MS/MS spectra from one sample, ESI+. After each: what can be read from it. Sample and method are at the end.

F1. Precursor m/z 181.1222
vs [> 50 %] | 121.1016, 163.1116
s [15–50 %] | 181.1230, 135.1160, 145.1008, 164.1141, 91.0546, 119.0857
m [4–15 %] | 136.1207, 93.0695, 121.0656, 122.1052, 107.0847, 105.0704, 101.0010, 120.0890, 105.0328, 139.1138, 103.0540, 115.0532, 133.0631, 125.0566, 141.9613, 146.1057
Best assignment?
Composition C11H17O2+; not identified further. Eluted at 4.1 min.
Peaks: m/z 91.0546 C7H7+ (C4H10O2 lost); m/z 93.0695 C7H9+ (C4H8O2 lost); m/z 103.0540 C8H7+ (C3H10O2 lost); m/z 105.0704 C8H9+ (C3H8O2 lost); m/z 107.0847 C8H11+ (C3H6O2 lost); m/z 115.0532 C9H7+ (C2H10O2 lost); m/z 119.0857 C9H11+ (C2H6O2 lost); m/z 121.0656 C8H9O+ (C3H8O lost); m/z 121.1016 C9H13+ (C2H4O2 lost); m/z 135.1160 C10H15+ (CH2O2 lost); m/z 145.1008 C11H13+ (2 H2O lost); m/z 163.1116 C11H15O+ (H2O lost); m/z 181.1230 C11H17O2+ precursor

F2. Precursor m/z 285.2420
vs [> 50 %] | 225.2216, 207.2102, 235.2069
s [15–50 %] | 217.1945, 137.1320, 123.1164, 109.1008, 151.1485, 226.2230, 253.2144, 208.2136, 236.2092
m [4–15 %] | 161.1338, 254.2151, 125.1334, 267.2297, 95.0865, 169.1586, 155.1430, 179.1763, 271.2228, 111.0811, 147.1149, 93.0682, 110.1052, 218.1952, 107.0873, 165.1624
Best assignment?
Composition C17H33O3+; not identified further. Eluted at 5.0 min.
Peaks: m/z 95.0865 C7H11+; m/z 109.1008 C8H13+; m/z 111.0811 C7H11O+; m/z 123.1164 C9H15+; m/z 125.1334 C9H17+; m/z 137.1320 C10H17+; m/z 151.1485 C11H19+; m/z 155.1430 C10H19O+; m/z 169.1586 C11H21O+; m/z 207.2102 C15H27+ (C2H6O3 lost); m/z 217.1945 C16H25+ (CH8O3 lost); m/z 225.2216 C15H29O+ (C2H4O2 lost); m/z 235.2069 C16H27O+ (CH6O2 lost); m/z 253.2144 C16H29O2+ (CH4O lost)

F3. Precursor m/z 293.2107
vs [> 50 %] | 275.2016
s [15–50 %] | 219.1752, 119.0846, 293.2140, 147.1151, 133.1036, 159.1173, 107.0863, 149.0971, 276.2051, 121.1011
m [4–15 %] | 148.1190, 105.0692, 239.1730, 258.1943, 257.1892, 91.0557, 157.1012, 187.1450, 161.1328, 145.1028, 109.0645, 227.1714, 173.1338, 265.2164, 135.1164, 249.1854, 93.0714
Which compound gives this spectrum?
Composition C18H29O3+; not identified further. Eluted at 5.0 min.
Peaks: m/z 105.0692 C8H9+; m/z 107.0863 C8H11+; m/z 109.0645 C7H9O+; m/z 119.0846 C9H11+; m/z 121.1011 C9H13+; m/z 135.1164 C10H15+; m/z 149.0971 C10H13O+; m/z 157.1012 C12H13+; m/z 159.1173 C12H15+; m/z 161.1328 C12H17+; m/z 219.1752 C15H23O+ (C3H6O2 lost); m/z 249.1854 C16H25O2+ (C2H4O lost); m/z 257.1892 C18H25O+ (2 H2O lost); m/z 265.2164 C17H29O2+ (CO lost); m/z 275.2016 C18H27O2+ (H2O lost); m/z 293.2140 C18H29O3+ precursor

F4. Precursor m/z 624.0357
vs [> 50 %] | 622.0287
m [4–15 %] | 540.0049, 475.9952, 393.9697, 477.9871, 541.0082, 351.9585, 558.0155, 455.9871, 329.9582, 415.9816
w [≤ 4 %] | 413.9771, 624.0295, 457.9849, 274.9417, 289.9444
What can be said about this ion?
No confident match or formula. Eluted at 8.8 min.

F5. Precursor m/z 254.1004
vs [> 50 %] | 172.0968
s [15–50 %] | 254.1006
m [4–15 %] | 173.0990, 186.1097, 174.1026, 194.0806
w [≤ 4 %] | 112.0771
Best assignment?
C10H17NNaO5+; most likely C10H17NO5 as [M+Na]+. No structure assigned. Eluted at 10.7 min.
Candidates for C10H17NO5 [M+Na]+, with the chance of each: 2-[acetyl(2-acetyloxyethyl)amino]ethyl acetate, CC(=O)OCCN(CCOC(C)=O)C(C)=O (42%); (2-acetamido-3-acetyloxybutyl) acetate, CC(=O)NC(COC(C)=O)C(C)OC(C)=O (4%); CC(=O)OCC(COC(C)=O)N(C)C(C)=O (in silico) (3%); other (51%)
Peaks: m/z 172.0968 C8H14NO3+ (C2H3NaO2 lost); m/z 194.0806 C10H12NO3+ (H5NaO2 lost); m/z 254.1006 C10H17NNaO5+ precursor

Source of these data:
Sample origin: Cyanobacteria
Acquired on: maXis
Dataset: Cyanobacteria Plate 32 33 34
Keywords: cyanobacterial extracts
